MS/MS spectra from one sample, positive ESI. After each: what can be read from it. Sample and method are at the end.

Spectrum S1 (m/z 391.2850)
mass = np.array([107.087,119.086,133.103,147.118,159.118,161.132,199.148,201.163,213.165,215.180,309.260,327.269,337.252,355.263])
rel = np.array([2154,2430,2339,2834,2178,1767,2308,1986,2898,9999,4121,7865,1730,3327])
ann = ["C8H11+","C9H11+","","C11H15+","C12H15+","","C15H19+ loss of C9H20O4","C15H21+ loss of C9H18O4","C16H21+ loss of C8H18O4","C16H23+ loss of C8H16O4","","C23H35O+ loss of CH2O2 + H2O","C24H33O+ loss of 3 H2O","C24H35O2+ loss of 2 H2O"]
C24H38O4, seen as [M+H]+. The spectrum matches 12-Ketolithocholic acid, CC(CCC(=O)O)C1CCC2C3CCC4CC(O)CCC4(C)C3CC(=O)C12C (MSI level 2). Observed at 5.9 min.

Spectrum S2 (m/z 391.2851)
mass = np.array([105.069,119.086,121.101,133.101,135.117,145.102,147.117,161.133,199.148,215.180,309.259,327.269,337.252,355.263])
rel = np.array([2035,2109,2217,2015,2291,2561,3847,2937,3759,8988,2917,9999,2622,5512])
ann = ["C8H9+","C9H11+","C9H13+","C10H13+","C10H15+","C11H13+","C11H15+","C12H17+","C15H19+ loss of C9H20O4","C16H23+ loss of C8H16O4","C23H33+ loss of CH6O4","C23H35O+ loss of CH2O2 + H2O","","C24H35O2+ loss of 2 H2O"]
[M+H]+ of 12-Ketolithocholic acid (C24H38O4); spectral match. CC(CCC(=O)O)C1CCC2C3CCC4CC(O)CCC4(C)C3CC(=O)C12C. Observed at 6.0 min.

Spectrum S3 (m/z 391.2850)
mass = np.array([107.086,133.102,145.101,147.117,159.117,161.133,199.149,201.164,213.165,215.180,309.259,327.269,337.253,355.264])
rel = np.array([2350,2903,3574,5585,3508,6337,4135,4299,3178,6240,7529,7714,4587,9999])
ann = ["C8H11+","C10H13+","C11H13+","C11H15+","C12H15+","C12H17+","C15H19+ loss of C9H20O4","C15H21+ loss of C9H18O4","C16H21+ loss of C8H18O4","C16H23+ loss of C8H16O4","C23H33+ loss of CH6O4","C23H35O+ loss of CH2O2 + H2O","C24H33O+ loss of 3 H2O","C24H35O2+ loss of 2 H2O"]
Putatively 12-Ketolithocholic acid (C24H38O4, [M+H]+): CC(CCC(=O)O)C1CCC2C3CCC4CC(O)CCC4(C)C3CC(=O)C12C. Observed at 6.0 min.

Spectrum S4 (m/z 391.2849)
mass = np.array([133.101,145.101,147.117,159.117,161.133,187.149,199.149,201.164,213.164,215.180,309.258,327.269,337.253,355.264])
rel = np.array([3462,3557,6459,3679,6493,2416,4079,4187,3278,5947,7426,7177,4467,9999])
ann = ["C10H13+","C11H13+","C11H15+","C12H15+","C12H17+","C14H19+","C15H19+ loss of C9H20O4","C15H21+ loss of C9H18O4","C16H21+ loss of C8H18O4","C16H23+ loss of C8H16O4","C23H33+ loss of CH6O4","C23H35O+ loss of CH2O2 + H2O","C24H33O+ loss of 3 H2O","C24H35O2+ loss of 2 H2O"]
[M+H]+ of 12-Ketolithocholic acid (C24H38O4); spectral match. OC1CCC2(C)C(CCC3C2CC(=O)C2(C)C(C(C)CCC(=O)O)CCC32)C1. Observed at 6.1 min.

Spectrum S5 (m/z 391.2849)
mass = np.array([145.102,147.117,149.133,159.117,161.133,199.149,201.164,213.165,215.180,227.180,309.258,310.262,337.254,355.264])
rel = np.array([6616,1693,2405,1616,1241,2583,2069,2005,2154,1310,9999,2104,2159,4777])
ann = ["C11H13+","C11H15+","C11H17+","C12H15+","C12H17+","C15H19+ loss of C9H20O4","C15H21+ loss of C9H18O4","C16H21+ loss of C8H18O4","C16H23+ loss of C8H16O4","C17H23+ loss of C7H16O4","C23H33+ loss of CH6O4","","C24H33O+ loss of 3 H2O","C24H35O2+ loss of 2 H2O"]
Putatively 12-Ketolithocholic acid (C24H38O4, [M+H]+): C12CC(=O)C3(C)C(C(C)CCC(=O)O)CCC3C1CCC1CC(O)CCC12C. Observed at 6.2 min.

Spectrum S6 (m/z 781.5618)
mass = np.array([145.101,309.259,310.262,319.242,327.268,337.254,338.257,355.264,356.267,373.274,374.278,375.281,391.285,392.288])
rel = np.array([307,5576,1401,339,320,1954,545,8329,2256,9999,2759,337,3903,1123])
ann = ["","C23H33+","","","","C24H33O+","","C24H35O2+","","C24H37O3+","","","C24H39O4+",""]
The ion is C48H77O8+. Confidence 1.00. Observed at 6.2 min.

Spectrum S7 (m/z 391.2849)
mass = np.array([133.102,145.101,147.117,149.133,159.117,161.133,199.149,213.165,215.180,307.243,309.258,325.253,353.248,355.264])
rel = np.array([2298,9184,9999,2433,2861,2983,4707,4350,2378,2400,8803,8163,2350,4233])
ann = ["C10H13+","C11H13+","C11H15+","C11H17+","C12H15+","C12H17+","C15H19+ loss of C9H20O4","C16H21+ loss of C8H18O4","C16H23+ loss of C8H16O4","","C23H33+ loss of CH6O4","","","C24H35O2+ loss of 2 H2O"]
[M+H]+ of C24H38O4. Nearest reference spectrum 12-Ketolithocholic acid, CC(CCC(=O)O)C1CCC2C3CCC4CC(O)CCC4(C)C3CC(=O)C12C; the fit is partial, so an isomer is as likely. Observed at 6.3 min.

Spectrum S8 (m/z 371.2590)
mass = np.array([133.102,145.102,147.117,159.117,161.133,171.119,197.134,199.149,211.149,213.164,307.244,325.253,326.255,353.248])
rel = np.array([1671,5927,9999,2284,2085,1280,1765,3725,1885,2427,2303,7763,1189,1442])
ann = ["C10H13+","C11H13+","C11H15+","C12H15+","C12H17+","","C15H17+ loss of C9H18O3","C15H19+ loss of C9H16O3","C16H19+ loss of C8H16O3","C16H21+ loss of C8H14O3","C23H31+ loss of CH2O2 + H2O","C23H33O+ loss of CH2O2","","C24H33O2+ loss of H2O"]
The ion is C24H35O3+. Likely class: Steroids and steroid derivatives. Confidence 1.00. Observed at 6.3 min.

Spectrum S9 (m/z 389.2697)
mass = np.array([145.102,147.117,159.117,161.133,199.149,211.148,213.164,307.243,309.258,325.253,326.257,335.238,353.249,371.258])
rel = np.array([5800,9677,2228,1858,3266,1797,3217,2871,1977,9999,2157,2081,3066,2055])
ann = ["C11H13+","C11H15+","C12H15+","C12H17+","C15H19+ loss of C9H18O4","C16H19+ loss of C8H18O4","C16H21+ loss of C8H16O4","C23H31+ loss of CH6O4","C23H33+ loss of CH4O4","C23H33O+ loss of CH2O2 + H2O","","C24H31O+ loss of 3 H2O","C24H33O2+ loss of 2 H2O","C24H35O3+ loss of H2O"]
The ion is C24H37O4+. Likely class: Steroids and steroid derivatives. Confidence 1.00. Observed at 6.3 min.

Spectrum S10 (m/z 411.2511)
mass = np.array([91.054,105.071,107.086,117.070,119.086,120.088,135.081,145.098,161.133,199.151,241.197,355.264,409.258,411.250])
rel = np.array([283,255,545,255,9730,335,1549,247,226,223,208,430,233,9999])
ann = ["","","C8H11+","","C9H11+","","C9H11O+","","","","","","","precursor"]
Likely formula C24H36O4 ([M+Na]+, ion C24H36NaO4+). Confidence 0.95. Observed at 6.4 min.
Structure candidates for C24H36O4 [M+Na]+, most likely first: 0.45 3,12-Diketocholanic acid, CC(CCC(=O)O)C1CCC2C3CCC4CC(=O)CCC4(C)C3CC(=O)C12C | 0.23 7alpha-hydroxy-3-oxochol-4-en-24-oate, CC(CCC(=O)O)C1CCC2C3C(O)CC4=CC(=O)CCC4(C)C3CCC12C | 0.08 3,6-Diketocholanic acid, CC(CCC(=O)O)C1CCC2C3CC(=O)C4CC(=O)CCC4(C)C3CCC12C | 0.24 none of these

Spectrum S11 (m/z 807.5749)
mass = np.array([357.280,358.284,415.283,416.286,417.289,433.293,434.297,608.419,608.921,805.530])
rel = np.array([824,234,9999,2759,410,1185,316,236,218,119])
ann = ["C24H37O2+","","C24H40NaO4+","","","C24H42NaO5+","","","",""]
The ion is C48H80NaO8+. Confidence 1.00. Observed at 6.5 min.

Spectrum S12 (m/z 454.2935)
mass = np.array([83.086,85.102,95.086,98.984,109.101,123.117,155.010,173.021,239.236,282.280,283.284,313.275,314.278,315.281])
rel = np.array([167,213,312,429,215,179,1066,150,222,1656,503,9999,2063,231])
ann = ["","","","H4O4P+","","","C3H8O5P+","","","C18H36NO+ loss of C3H9O6P","","C19H37O3+ loss of C2H8NO4P","",""]
lysophosphatidylethanolamine; LPE 16:0; C21H44NO7P; [M+H]+. Observed at 7.0 min.

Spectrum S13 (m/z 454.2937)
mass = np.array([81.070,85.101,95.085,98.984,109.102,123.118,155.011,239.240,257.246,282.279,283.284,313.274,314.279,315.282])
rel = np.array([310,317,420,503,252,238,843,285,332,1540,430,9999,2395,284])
ann = ["","","C7H11+","H4O4P+","","","C3H8O5P+","","","C18H36NO+ loss of C3H9O6P","","C19H37O3+ loss of C2H8NO4P","",""]
Level 3: LPE 16:0 | C21H44NO7P | [M+H]+. Observed at 7.0 min.

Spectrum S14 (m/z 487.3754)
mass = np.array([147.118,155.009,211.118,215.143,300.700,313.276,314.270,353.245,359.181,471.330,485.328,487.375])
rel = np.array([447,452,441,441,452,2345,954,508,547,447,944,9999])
No annotation. Observed at 7.1 min.

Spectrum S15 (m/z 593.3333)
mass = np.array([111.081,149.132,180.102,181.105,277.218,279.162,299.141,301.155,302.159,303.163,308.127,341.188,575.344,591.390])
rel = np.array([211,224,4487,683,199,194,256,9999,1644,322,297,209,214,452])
ann = ["","","C10H14NO2+","","","","","C17H21N2O3+","","","","","",""]
Likely formula C33H44N4O6 ([M+H]+, ion C33H45N4O6+). Confidence 0.98. Observed at 7.3 min.
Structure candidates for C33H44N4O6 [M+H]+, most likely first: 0.45 Urobilinogen, CCC1=C(C)C(Cc2[nH]c(Cc3[nH]c(CC4NC(=O)C(C)=C4CC)c(C)c3CCC(=O)O)c(CCC(=O)O)c2C)NC1=O | 0.55 none of these

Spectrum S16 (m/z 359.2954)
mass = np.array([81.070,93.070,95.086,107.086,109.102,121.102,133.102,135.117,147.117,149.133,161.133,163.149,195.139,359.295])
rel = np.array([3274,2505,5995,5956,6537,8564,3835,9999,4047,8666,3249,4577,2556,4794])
ann = ["C6H9+","C7H9+","C7H11+","C8H11+","C8H13+","C9H13+","C10H13+","C10H15+","C11H15+","C11H17+","C12H17+ loss of C12H22O2","C12H19+ loss of C12H20O2","C12H19O2+ loss of C12H20","precursor"]
[M+H-H2O]+, C24H40O3, CC(CCC(=O)O)C1CCC2C3CCC4CC(O)CCC4(C)C3CCC12C, Lithocholic acid [level 2]. Observed at 7.4 min.

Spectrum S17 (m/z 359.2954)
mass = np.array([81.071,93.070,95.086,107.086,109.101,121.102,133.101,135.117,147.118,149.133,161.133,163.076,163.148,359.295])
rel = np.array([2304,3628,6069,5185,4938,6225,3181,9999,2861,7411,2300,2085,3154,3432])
ann = ["","","C7H11+","C8H11+","C8H13+","C9H13+","C10H13+","C10H15+","C11H15+","C11H17+","C12H17+ loss of C12H22O2","","C12H19+ loss of C12H20O2","precursor"]
C24H40O3, seen as [M+H-H2O]+. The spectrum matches Lithocholic acid, CC(CCC(=O)O)C1CCC2C3CCC4CC(O)CCC4(C)C3CCC12C (MSI level 2). Observed at 7.4 min.

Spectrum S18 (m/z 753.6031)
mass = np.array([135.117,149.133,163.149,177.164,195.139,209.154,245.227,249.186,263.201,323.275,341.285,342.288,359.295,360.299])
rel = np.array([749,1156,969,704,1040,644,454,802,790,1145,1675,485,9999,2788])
ann = ["C10H15+","C11H17+","C12H19+","C13H21+","C12H19O2+","C13H21O2+","C18H29+","C16H25O2+","C17H27O2+","C24H35+","C24H37O+","","C24H39O2+",""]
The ion is C48H81O6+. Confidence 1.00. Observed at 7.5 min.

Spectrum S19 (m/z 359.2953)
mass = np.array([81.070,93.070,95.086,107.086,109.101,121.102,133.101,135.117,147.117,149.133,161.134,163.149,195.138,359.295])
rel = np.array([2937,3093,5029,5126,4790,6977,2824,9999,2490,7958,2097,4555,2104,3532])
ann = ["C6H9+","C7H9+","C7H11+","C8H11+","C8H13+","C9H13+","C10H13+","C10H15+","C11H15+","C11H17+","C12H17+ loss of C12H22O2","C12H19+ loss of C12H20O2","C12H19O2+ loss of C12H20","precursor"]
The ion is C24H39O2+. Likely class: Steroids and steroid derivatives. Confidence 1.00. Observed at 7.5 min.

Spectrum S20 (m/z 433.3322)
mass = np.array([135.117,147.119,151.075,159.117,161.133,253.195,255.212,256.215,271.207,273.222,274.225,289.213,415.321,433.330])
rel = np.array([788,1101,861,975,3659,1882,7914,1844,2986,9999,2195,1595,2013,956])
ann = ["C10H15+","","","C12H15+","C12H17+","","C19H27+ loss of C8H18O4","","C19H27O+ loss of C8H18O3","C19H29O+ loss of C8H16O3","","","C27H43O3+ loss of H2O","precursor"]
Likely formula C27H44O4 ([M+H]+, ion C27H45O4+). Confidence 0.94. Observed at 7.6 min.

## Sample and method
Species: Homo sapiens
Acquired on: maXis
Study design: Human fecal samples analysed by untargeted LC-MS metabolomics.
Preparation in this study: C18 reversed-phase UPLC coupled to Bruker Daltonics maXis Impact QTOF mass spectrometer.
Material: feces
Method: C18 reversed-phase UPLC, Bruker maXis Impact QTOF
Dataset: ONR - Human- QTOF
Keywords: human, fecal
